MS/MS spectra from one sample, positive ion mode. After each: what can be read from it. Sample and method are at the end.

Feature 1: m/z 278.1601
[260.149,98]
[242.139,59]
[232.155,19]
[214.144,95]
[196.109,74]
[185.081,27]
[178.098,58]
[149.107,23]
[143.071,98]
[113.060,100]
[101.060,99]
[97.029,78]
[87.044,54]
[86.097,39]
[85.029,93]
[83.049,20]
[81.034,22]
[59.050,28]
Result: Composition C12H24NO6+; not identified further. It comes off at 0.5 min.
Peaks: 59.050 C3H7O+; 81.034 C5H5O+; 83.049 C5H7O+; 85.029 C4H5O2+; 86.097 C5H12N+; 87.044 C4H7O2+; 97.029 C5H5O2+; 101.060 C5H9O2+; 113.060 C6H9O2+; 143.071 C7H11O3+; 185.081 C9H13O4+ loss of C3H11NO2; 214.144 C11H20NO3+ loss of CH2O2 + H2O; 232.155 C11H22NO4+ loss of CH2O2; 242.139 C12H20NO4+ loss of 2 H2O; 260.149 C12H22NO5+ loss of H2O

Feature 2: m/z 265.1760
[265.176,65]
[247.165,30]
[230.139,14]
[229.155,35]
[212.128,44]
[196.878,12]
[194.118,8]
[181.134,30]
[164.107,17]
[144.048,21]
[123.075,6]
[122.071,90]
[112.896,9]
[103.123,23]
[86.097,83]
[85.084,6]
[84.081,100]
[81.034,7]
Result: Ion C11H25N2O5+, likely [M+H]+ of C11H24N2O5; structure open. Likely class: Organooxygen compounds. It comes off at 0.2 min.
Peaks: 81.034 C5H5O+; 84.081 C5H10N+; 86.097 C5H12N+; 103.123 C5H15N2+; 164.107 C10H14NO+; 181.134 C10H17N2O+ loss of CH8O4; 194.118 C11H16NO2+ loss of H9NO3; 212.128 C11H18NO3+ loss of 2 H2O + NH3; 229.155 C11H21N2O3+ loss of 2 H2O; 230.139 C11H20NO4+ loss of H2O + NH3; 247.165 C11H23N2O4+ loss of H2O; 265.176 C11H25N2O5+ (precursor)
Ranked candidates for C11H24N2O5 [M+H]+: 13% NCCCCCNCC(=O)C(O)C(O)C(O)CO (in silico); 3% NCCCCCNC(C=O)C(O)C(O)C(O)CO (in silico); 84% not listed

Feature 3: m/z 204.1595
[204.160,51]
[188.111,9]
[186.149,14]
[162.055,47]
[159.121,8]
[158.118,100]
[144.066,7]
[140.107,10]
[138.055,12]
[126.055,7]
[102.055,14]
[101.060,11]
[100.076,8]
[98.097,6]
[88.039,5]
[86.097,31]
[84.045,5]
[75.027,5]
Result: Ion C10H22NO3+, likely [M+H]+ of C10H21NO3; structure open. It comes off at 0.5 min.
Peaks: 84.045 C4H6NO+; 86.097 C5H12N+; 88.039 C3H6NO2+; 98.097 C6H12N+; 100.076 C5H10NO+; 101.060 C5H9O2+; 102.055 C4H8NO2+; 140.107 C8H14NO+ loss of C2H8O2; 158.118 C8H16NO2+ loss of C2H6O; 186.149 C10H20NO2+ loss of H2O; 204.160 C10H22NO3+ (precursor)

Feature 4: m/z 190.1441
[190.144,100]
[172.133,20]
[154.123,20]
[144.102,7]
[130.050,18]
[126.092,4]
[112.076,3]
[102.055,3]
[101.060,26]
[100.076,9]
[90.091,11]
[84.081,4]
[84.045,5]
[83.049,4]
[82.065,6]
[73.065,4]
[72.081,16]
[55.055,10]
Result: Ion C9H20NO3+, likely [M+H]+ of C9H19NO3; structure open. It comes off at 0.4 min.
Peaks: 55.055 C4H7+; 72.081 C4H10N+; 73.065 C4H9O+; 82.065 C5H8N+; 83.049 C5H7O+; 84.045 C4H6NO+; 84.081 C5H10N+; 90.091 C4H12NO+; 100.076 C5H10NO+ loss of C4H10O2; 101.060 C5H9O2+ loss of C4H11NO; 102.055 C4H8NO2+ loss of C5H12O; 112.076 C6H10NO+ loss of C3H10O2; 126.092 C7H12NO+ loss of C2H8O2; 144.102 C7H14NO2+ loss of C2H6O; 154.123 C9H16NO+ loss of 2 H2O; 172.133 C9H18NO2+ loss of H2O; 190.144 C9H20NO3+ (precursor)
Ranked candidates for C9H19NO3 [M+H]+: 8% CC(O)C(C)NCCCCC(=O)O (in silico); 7% 5-(4-hydroxybutylamino)pentanoic acid, O=C(O)CCCCNCCCCO; 85% not listed

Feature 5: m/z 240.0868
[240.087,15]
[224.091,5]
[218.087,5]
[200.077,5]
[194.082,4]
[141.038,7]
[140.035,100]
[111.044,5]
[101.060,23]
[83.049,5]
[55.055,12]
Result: Ion C11H14NO5+, likely [M+H]+ of C11H13NO5; structure open. Likely class: Pyridines and derivatives. It comes off at 0.4 min.
Peaks: 55.055 C4H7+; 83.049 C5H7O+; 101.060 C5H9O2+; 111.044 C6H7O2+; 140.035 C6H6NO3+; 194.082 C10H12NO3+ loss of CH2O2; 240.087 C11H14NO5+ (precursor)

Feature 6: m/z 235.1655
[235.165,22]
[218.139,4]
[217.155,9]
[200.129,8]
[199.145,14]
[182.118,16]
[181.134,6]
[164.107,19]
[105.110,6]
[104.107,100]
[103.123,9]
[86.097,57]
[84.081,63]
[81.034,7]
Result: Ion C10H23N2O4+, likely [M+H]+ of C10H22N2O4; structure open. It comes off at 0.2 min.
Peaks: 81.034 C5H5O+; 84.081 C5H10N+; 86.097 C5H12N+; 103.123 C5H15N2+; 104.107 C5H14NO+; 164.107 C10H14NO+ loss of H9NO3; 181.134 C10H17N2O+ loss of 3 H2O; 182.118 C10H16NO2+ loss of 2 H2O + NH3; 199.145 C10H19N2O2+ loss of 2 H2O; 200.129 C10H18NO3+ loss of H2O + NH3; 217.155 C10H21N2O3+ loss of H2O; 218.139 C10H20NO4+ loss of NH3; 235.165 C10H23N2O4+ (precursor)

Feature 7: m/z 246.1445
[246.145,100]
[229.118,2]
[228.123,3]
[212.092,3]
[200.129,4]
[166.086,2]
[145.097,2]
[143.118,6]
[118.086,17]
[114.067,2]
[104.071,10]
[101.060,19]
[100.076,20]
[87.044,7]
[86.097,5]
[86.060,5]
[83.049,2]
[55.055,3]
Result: Ion C10H20N3O4+, likely [M+H]+ of C10H19N3O4; structure open. Likely class: Carboxylic acids and derivatives. It comes off at 0.6 min.
Peaks: 55.055 C4H7+; 83.049 C5H7O+; 86.060 C4H8NO+; 86.097 C5H12N+; 87.044 C4H7O2+; 100.076 C5H10NO+; 101.060 C5H9O2+; 104.071 C4H10NO2+; 114.067 C4H8N3O+; 118.086 C5H12NO2+; 143.118 C7H15N2O+; 145.097 C6H13N2O2+; 166.086 C9H12NO2+ loss of CH8N2O2; 229.118 C10H17N2O4+ loss of NH3; 246.145 C10H20N3O4+ (precursor)
Ranked candidates for C10H19N3O4 [M+H]+: 6% Asparaginyl-Isoleucine, CCC(C)C(NC(=O)C(N)CC(N)=O)C(=O)O; 5% Asn-Leu, CC(C)CC(NC(=O)C(N)CC(N)=O)C(=O)O; 89% not listed

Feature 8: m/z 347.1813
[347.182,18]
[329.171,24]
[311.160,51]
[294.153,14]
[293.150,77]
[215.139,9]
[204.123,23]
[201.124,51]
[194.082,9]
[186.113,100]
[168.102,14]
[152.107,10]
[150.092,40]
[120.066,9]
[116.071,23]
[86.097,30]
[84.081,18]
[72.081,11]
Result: Ion C15H27N2O7+, likely [M+H]+ of C15H26N2O7; structure open. Likely class: Carboxylic acids and derivatives. It comes off at 0.6 min.
Peaks: 72.081 C4H10N+; 84.081 C5H10N+; 86.097 C5H12N+; 116.071 C5H10NO2+; 120.066 C4H10NO3+; 150.092 C9H12NO+; 152.107 C9H14NO+; 168.102 C9H14NO2+; 186.113 C9H16NO3+; 201.124 C9H17N2O3+; 204.123 C9H18NO4+; 215.139 C10H19N2O3+; 293.150 C15H21N2O4+ loss of 3 H2O; 311.160 C15H23N2O5+ loss of 2 H2O; 329.171 C15H25N2O6+ loss of H2O; 347.182 C15H27N2O7+ (precursor)

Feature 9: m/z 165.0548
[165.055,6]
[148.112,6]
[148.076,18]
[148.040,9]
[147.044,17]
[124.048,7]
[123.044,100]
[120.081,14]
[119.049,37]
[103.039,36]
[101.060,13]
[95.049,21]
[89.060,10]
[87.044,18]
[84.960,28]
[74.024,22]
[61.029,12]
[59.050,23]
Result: Formula only (level 4): ion C9H9O3+; adduct uncertain. It comes off at 0.4 min.
Peaks: 61.029 C2H5O2+; 95.049 C6H7O+ loss of C3H2O2; 119.049 C8H7O+ loss of CH2O2; 123.044 C7H7O2+ loss of C2H2O; 147.044 C9H7O2+ loss of H2O; 165.055 C9H9O3+ (precursor)

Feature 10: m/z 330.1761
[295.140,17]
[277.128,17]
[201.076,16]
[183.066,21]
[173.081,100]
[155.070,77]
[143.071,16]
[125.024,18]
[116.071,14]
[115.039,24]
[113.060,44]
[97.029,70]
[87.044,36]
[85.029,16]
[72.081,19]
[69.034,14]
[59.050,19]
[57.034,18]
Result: Ion C12H28NO9+, likely [M+NH4]+ of C12H24O9; structure open. It comes off at 0.4 min.
Peaks: 57.034 C3H5O+; 59.050 C3H7O+; 69.034 C4H5O+; 85.029 C4H5O2+; 87.044 C4H7O2+; 97.029 C5H5O2+; 113.060 C6H9O2+; 115.039 C5H7O3+; 125.024 C6H5O3+; 143.071 C7H11O3+; 155.070 C8H11O3+; 173.081 C8H13O4+; 183.066 C9H11O4+; 201.076 C9H13O5+; 277.128 C12H21O7+ loss of 2 H2O + NH3; 295.140 C12H23O8+ loss of H2O + NH3

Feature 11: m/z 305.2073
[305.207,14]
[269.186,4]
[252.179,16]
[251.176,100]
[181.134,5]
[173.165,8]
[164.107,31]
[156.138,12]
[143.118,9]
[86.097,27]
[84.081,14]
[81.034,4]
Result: Level 4: C14H28N2O5 | [M+H]+. It comes off at 0.5 min.
Peaks: 81.034 C5H5O+; 84.081 C5H10N+; 86.097 C5H12N+; 143.118 C7H15N2O+; 156.138 C9H18NO+; 164.107 C10H14NO+; 173.165 C9H21N2O+; 251.176 C14H23N2O2+ loss of 3 H2O; 269.186 C14H25N2O3+ loss of 2 H2O; 305.207 C14H29N2O5+ (precursor)

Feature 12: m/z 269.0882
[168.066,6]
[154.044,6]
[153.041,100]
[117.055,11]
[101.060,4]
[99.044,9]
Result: Ion C10H13N4O5+, likely [M+H]+ of C10H12N4O5; structure open. It comes off at 0.5 min.
Peaks: 99.044 C5H7O2+; 101.060 C5H9O2+; 117.055 C5H9O3+; 153.041 C5H5N4O2+; 168.066 C8H10NO3+

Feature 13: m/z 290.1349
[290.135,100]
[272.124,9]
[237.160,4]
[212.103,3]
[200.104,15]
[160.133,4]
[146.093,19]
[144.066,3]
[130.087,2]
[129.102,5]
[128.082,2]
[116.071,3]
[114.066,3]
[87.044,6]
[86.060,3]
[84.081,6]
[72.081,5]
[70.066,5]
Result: Composition C11H20N3O6+; not identified further. It comes off at 0.3 min.
Peaks: 70.066 C4H8N+; 72.081 C4H10N+; 84.081 C5H10N+; 86.060 C4H8NO+; 87.044 C4H7O2+; 114.066 C4H8N3O+; 116.071 C5H10NO2+; 128.082 C5H10N3O+; 129.102 C6H13N2O+; 130.087 C6H12NO2+; 144.066 C6H10NO3+; 146.093 C5H12N3O2+; 160.133 C8H18NO2+; 200.104 C8H14N3O3+ loss of C3H6O3; 212.103 C9H14N3O3+ loss of C2H6O3; 272.124 C11H18N3O5+ loss of H2O; 290.135 C11H20N3O6+ (precursor)

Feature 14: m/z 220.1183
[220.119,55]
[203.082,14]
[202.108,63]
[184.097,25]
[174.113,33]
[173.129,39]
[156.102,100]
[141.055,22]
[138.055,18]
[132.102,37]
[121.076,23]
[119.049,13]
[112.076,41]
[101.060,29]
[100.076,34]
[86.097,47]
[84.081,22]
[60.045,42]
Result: Ion C9H18NO5+, likely [M+H]+ of C9H17NO5; structure open. Likely class: Carboxylic acids and derivatives. It comes off at 0.5 min.
Peaks: 60.045 C2H6NO+; 84.081 C5H10N+; 86.097 C5H12N+; 100.076 C5H10NO+; 101.060 C5H9O2+; 112.076 C6H10NO+; 119.049 C8H7O+; 132.102 C6H14NO2+ loss of C3H4O3; 138.055 C7H8NO2+ loss of C2H10O3; 141.055 C7H9O3+ loss of C2H9NO2; 156.102 C8H14NO2+ loss of CH2O2 + H2O; 174.113 C8H16NO3+ loss of CH2O2; 184.097 C9H14NO3+ loss of 2 H2O; 202.108 C9H16NO4+ loss of H2O; 220.119 C9H18NO5+ (precursor)

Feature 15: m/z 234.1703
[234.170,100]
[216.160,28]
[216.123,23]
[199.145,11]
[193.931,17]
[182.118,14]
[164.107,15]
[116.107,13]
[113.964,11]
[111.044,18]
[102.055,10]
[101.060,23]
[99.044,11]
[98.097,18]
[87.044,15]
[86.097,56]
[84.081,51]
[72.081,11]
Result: Composition C11H24NO4+; not identified further. It comes off at 0.4 min.
Peaks: 72.081 C4H10N+; 84.081 C5H10N+; 86.097 C5H12N+; 87.044 C4H7O2+; 98.097 C6H12N+; 99.044 C5H7O2+; 101.060 C5H9O2+; 102.055 C4H8NO2+; 111.044 C6H7O2+; 116.107 C6H14NO+; 164.107 C10H14NO+ loss of CH10O3; 182.118 C10H16NO2+ loss of CH8O2; 216.160 C11H22NO3+ loss of H2O; 234.170 C11H24NO4+ (precursor)

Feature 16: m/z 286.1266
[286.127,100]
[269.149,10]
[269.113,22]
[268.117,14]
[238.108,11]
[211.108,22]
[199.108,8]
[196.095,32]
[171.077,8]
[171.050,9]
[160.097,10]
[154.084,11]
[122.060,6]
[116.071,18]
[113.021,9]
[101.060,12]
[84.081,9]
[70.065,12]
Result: Composition C11H21NNaO6+; not identified further. Another ion of the same compound would help confirm this. It comes off at 0.4 min.
Peaks: 70.065 C4H8N+; 84.081 C5H10N+; 101.060 C5H9O2+; 113.021 C3H6NaO3+; 116.071 C5H10NO2+; 122.060 C7H8NO+; 154.084 C6H13NNaO2+; 160.097 C7H14NO3+; 196.095 C8H15NNaO3+ loss of C3H6O3; 286.127 C11H21NNaO6+ (precursor)

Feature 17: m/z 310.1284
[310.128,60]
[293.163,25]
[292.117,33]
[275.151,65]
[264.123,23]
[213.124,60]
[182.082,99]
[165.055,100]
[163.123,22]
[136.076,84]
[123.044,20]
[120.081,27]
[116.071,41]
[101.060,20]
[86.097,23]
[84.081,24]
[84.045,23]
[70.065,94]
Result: Composition C15H20NO6+; not identified further. Likely class: Carboxylic acids and derivatives. It comes off at 0.6 min.
Peaks: 70.065 C4H8N+; 84.045 C4H6NO+; 84.081 C5H10N+; 86.097 C5H12N+; 101.060 C5H9O2+; 116.071 C5H10NO2+; 120.081 C8H10N+; 123.044 C7H7O2+; 136.076 C8H10NO+; 165.055 C9H9O3+; 182.082 C9H12NO3+; 264.123 C14H18NO4+ loss of CH2O2; 292.117 C15H18NO5+ loss of H2O; 310.128 C15H20NO6+ (precursor)

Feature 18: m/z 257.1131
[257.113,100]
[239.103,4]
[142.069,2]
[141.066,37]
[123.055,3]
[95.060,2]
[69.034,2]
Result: Ion C11H17N2O5+, likely [M+H]+ of C11H16N2O5; structure open. Likely class: Pyrimidine nucleosides. It comes off at 0.3 min.
Peaks: 69.034 C4H5O+; 95.060 C5H7N2+; 123.055 C6H7N2O+; 141.066 C6H9N2O2+; 239.103 C11H15N2O4+ loss of H2O; 257.113 C11H17N2O5+ (precursor)
Ranked candidates for C11H16N2O5 [M+H]+: 26% edoxudine, CCc1cn(C2CC(O)C(CO)O2)c(=O)[nH]c1=O; 74% not listed

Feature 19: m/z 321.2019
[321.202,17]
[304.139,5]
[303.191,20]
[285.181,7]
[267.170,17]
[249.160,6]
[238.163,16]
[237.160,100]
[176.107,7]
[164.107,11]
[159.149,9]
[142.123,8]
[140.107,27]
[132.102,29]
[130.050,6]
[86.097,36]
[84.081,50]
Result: Ion C14H29N2O6+, likely [M+H]+ of C14H28N2O6; structure open. It comes off at 0.4 min.
Peaks: 84.081 C5H10N+; 86.097 C5H12N+; 130.050 C5H8NO3+; 132.102 C6H14NO2+; 140.107 C8H14NO+; 142.123 C8H16NO+; 159.149 C8H19N2O+; 164.107 C10H14NO+; 176.107 C11H14NO+; 237.160 C13H21N2O2+ loss of CH8O4; 249.160 C14H21N2O2+ loss of H8O4; 267.170 C14H23N2O3+ loss of 3 H2O; 285.181 C14H25N2O4+ loss of 2 H2O; 303.191 C14H27N2O5+ loss of H2O; 321.202 C14H29N2O6+ (precursor)
Ranked candidates for C14H28N2O6 [M+H]+: 20% CCC(=O)NCCCCCNCC(=O)C(O)C(O)C(O)CO (in silico); 80% not listed

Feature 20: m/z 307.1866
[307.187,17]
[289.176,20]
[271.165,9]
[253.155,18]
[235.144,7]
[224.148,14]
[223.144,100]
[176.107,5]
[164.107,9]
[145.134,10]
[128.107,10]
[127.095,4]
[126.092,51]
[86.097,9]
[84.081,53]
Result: Ion C13H27N2O6+, likely [M+H]+ of C13H26N2O6; structure open. Likely class: Organooxygen compounds. It comes off at 0.3 min.
Peaks: 84.081 C5H10N+; 86.097 C5H12N+; 126.092 C7H12NO+; 128.107 C7H14NO+; 145.134 C7H17N2O+; 164.107 C10H14NO+; 176.107 C11H14NO+; 223.144 C12H19N2O2+ loss of CH8O4; 235.144 C13H19N2O2+ loss of H8O4; 253.155 C13H21N2O3+ loss of 3 H2O; 271.165 C13H23N2O4+ loss of 2 H2O; 289.176 C13H25N2O5+ loss of H2O; 307.187 C13H27N2O6+ (precursor)
Ranked candidates for C13H26N2O6 [M+H]+: 18% CC(=O)NCCCCCNCC(=O)C(O)C(O)C(O)CO (in silico); 3% CC(=O)NCCCCCNCC1(O)OC(CO)C(O)C1O (in silico); 79% not listed

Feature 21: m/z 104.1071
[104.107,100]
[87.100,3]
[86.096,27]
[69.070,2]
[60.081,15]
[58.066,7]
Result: Composition C5H14NO+; not identified further. It comes off at 0.3 min.
Peaks: 58.066 C3H8N+ loss of C2H6O; 60.081 C3H10N+ loss of C2H4O; 69.070 C5H9+ loss of H2O + NH3; 86.096 C5H12N+ loss of H2O; 104.107 C5H14NO+ (precursor)

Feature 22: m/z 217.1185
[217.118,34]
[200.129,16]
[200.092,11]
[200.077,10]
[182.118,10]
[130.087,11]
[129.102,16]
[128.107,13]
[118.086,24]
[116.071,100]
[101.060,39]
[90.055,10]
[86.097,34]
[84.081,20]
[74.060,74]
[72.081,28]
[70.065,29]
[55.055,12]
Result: [M+H]+ of C9H16N2O4. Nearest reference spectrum H-thr-pro-oh, CC(O)C(N)C(=O)N1CCCC1C(=O)O; the fit is partial, so an isomer is as likely. Belongs to Organic acids and derivatives / Carboxylic acids and derivatives. It comes off at 0.3 min.
Peaks: 70.065 C4H8N+; 72.081 C4H10N+; 74.060 C3H8NO+; 84.081 C5H10N+; 86.097 C5H12N+; 90.055 C3H8NO2+; 116.071 C5H10NO2+; 129.102 C6H13N2O+ loss of C3H4O3; 130.087 C6H12NO2+ loss of C3H5NO2; 217.118 C9H17N2O4+ (precursor)

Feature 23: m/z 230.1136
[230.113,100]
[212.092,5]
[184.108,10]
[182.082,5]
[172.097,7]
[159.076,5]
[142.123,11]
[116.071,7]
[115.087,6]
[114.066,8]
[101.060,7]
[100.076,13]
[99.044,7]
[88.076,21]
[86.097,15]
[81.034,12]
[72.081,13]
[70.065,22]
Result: Ion C9H16N3O4+, likely [M+H]+ of C9H15N3O4; structure open. It comes off at 0.4 min.
Peaks: 70.065 C4H8N+; 72.081 C4H10N+; 81.034 C5H5O+; 86.097 C5H12N+; 88.076 C4H10NO+; 99.044 C5H7O2+; 100.076 C5H10NO+; 101.060 C5H9O2+; 114.066 C4H8N3O+; 115.087 C5H11N2O+; 116.071 C5H10NO2+; 142.123 C8H16NO+ loss of CN2O3; 159.076 C6H11N2O3+ loss of C3H5NO; 172.097 C8H14NO3+ loss of CH2N2O; 184.108 C8H14N3O2+ loss of CH2O2; 230.113 C9H16N3O4+ (precursor)

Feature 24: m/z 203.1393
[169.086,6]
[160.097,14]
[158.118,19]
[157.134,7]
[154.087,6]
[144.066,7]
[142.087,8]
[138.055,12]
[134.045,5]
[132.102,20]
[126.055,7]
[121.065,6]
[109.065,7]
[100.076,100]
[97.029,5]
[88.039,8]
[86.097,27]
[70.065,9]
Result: Ion C9H19N2O3+, likely [M+H]+ of C9H18N2O3; structure open. Likely class: Carboxylic acids and derivatives. It comes off at 0.6 min.
Peaks: 70.065 C4H8N+; 86.097 C5H12N+; 88.039 C3H6NO2+; 97.029 C5H5O2+; 100.076 C5H10NO+; 109.065 C7H9O+ loss of C2H10N2O2; 121.065 C8H9O+ loss of CH10N2O2; 126.055 C6H8NO2+ loss of C3H11NO; 132.102 C6H14NO2+ loss of C3H5NO; 142.087 C7H12NO2+ loss of C2H7NO; 144.066 C6H10NO3+ loss of C3H9N; 154.087 C8H12NO2+ loss of CH7NO; 157.134 C8H17N2O+ loss of CH2O2; 158.118 C8H16NO2+ loss of CH3NO; 160.097 C7H14NO3+ loss of C2H5N
Ranked candidates for C9H18N2O3 [M+H]+: 11% Ala-Leu, CC(C)CC(NC(=O)C(C)N)C(=O)O; 8% Ala-Ile, CCC(C)C(NC(=O)C(C)N)C(=O)O; 81% not listed

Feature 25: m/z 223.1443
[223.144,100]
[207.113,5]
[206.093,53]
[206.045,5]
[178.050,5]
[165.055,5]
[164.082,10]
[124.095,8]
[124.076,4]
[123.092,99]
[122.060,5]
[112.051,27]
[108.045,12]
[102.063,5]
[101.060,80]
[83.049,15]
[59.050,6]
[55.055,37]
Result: Composition C12H19N2O2+; not identified further. It comes off at 0.5 min.
Peaks: 55.055 C4H7+; 59.050 C3H7O+; 83.049 C5H7O+; 101.060 C5H9O2+; 108.045 C6H6NO+; 122.060 C7H8NO+; 123.092 C7H11N2+; 124.076 C7H10NO+ loss of C5H9NO; 207.113 C11H15N2O2+ loss of CH4; 223.144 C12H19N2O2+ (precursor)

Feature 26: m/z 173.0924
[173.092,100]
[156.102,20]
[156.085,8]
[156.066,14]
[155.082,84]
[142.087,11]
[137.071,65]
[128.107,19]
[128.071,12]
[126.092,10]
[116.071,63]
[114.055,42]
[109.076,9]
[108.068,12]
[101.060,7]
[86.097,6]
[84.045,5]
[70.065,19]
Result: Ion C7H13N2O3+, likely [M+H]+ of C7H12N2O3; structure open. It comes off at 0.3 min.
Peaks: 70.065 C4H8N+; 84.045 C4H6NO+ loss of C3H7NO2; 86.097 C5H12N+ loss of C2HNO3; 101.060 C5H9O2+ loss of C2H4N2O; 108.068 C6H8N2+•; 109.076 C6H9N2+ loss of CH2O2 + H2O; 114.055 C5H8NO2+ loss of C2H5NO; 116.071 C5H10NO2+ loss of C2H3NO; 128.071 C6H10NO2+ loss of CH3NO; 137.071 C7H9N2O+ loss of 2 H2O; 155.082 C7H11N2O2+ loss of H2O; 156.066 C7H10NO3+ loss of NH3; 173.092 C7H13N2O3+ (precursor)
Ranked candidates for C7H12N2O3 [M+H]+: 38% 4-(1H-imidazol-5-yl)butane-1,2,3-triol, OCC(O)C(O)Cc1cnc[nH]1; 62% not listed

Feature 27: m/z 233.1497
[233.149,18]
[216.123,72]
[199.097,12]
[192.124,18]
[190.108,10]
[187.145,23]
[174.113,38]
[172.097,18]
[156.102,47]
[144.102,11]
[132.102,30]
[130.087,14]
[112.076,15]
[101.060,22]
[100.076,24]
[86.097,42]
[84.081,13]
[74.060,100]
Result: Ion C10H21N2O4+, likely [M+H]+ of C10H20N2O4; structure open. Likely class: Carboxylic acids and derivatives. It comes off at 0.6 min.
Peaks: 74.060 C3H8NO+; 84.081 C5H10N+; 86.097 C5H12N+; 100.076 C5H10NO+; 101.060 C5H9O2+; 112.076 C6H10NO+; 130.087 C6H12NO2+; 132.102 C6H14NO2+; 144.102 C7H14NO2+ loss of C3H7NO2; 156.102 C8H14NO2+ loss of C2H7NO2; 172.097 C8H14NO3+ loss of C2H7NO; 174.113 C8H16NO3+ loss of C2H5NO; 187.145 C9H19N2O2+ loss of CH2O2; 190.108 C8H16NO4+ loss of C2H5N; 192.124 C8H18NO4+ loss of C2H3N; 216.123 C10H18NO4+ loss of NH3; 233.149 C10H21N2O4+ (precursor)

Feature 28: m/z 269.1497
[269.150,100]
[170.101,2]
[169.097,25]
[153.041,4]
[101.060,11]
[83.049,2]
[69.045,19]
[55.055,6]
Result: Best ion formula, uncertain: C13H21N2O4+. It comes off at 0.6 min.
Peaks: 55.055 C4H7+; 69.045 C3H5N2+; 83.049 C5H7O+; 101.060 C5H9O2+; 169.097 C8H13N2O2+; 269.150 C13H21N2O4+ (precursor)
Ranked candidates for C13H21N2O4 [M]+: 17% O=C(O)CCCCn1cc[n+](CCCCC(=O)O)c1 (in silico); 83% not listed

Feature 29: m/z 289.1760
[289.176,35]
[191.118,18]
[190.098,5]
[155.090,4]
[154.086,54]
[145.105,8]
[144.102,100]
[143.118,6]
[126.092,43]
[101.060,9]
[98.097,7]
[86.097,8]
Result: Ion C13H25N2O5+, likely [M+H]+ of C13H24N2O5; structure open. Likely class: Carboxylic acids and derivatives. It comes off at 0.6 min.
Peaks: 86.097 C5H12N+; 98.097 C6H12N+; 101.060 C5H9O2+; 126.092 C7H12NO+; 143.118 C7H15N2O+; 144.102 C7H14NO2+; 154.086 C8H12NO2+; 191.118 C11H15N2O+ loss of C2H10O4; 289.176 C13H25N2O5+ (precursor)

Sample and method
Species: Homo sapiens
Acquired on: Q Exactive
Study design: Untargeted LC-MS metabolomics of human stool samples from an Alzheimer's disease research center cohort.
Material: stool
Project: U19 Stanford ADRC Samples
MassIVE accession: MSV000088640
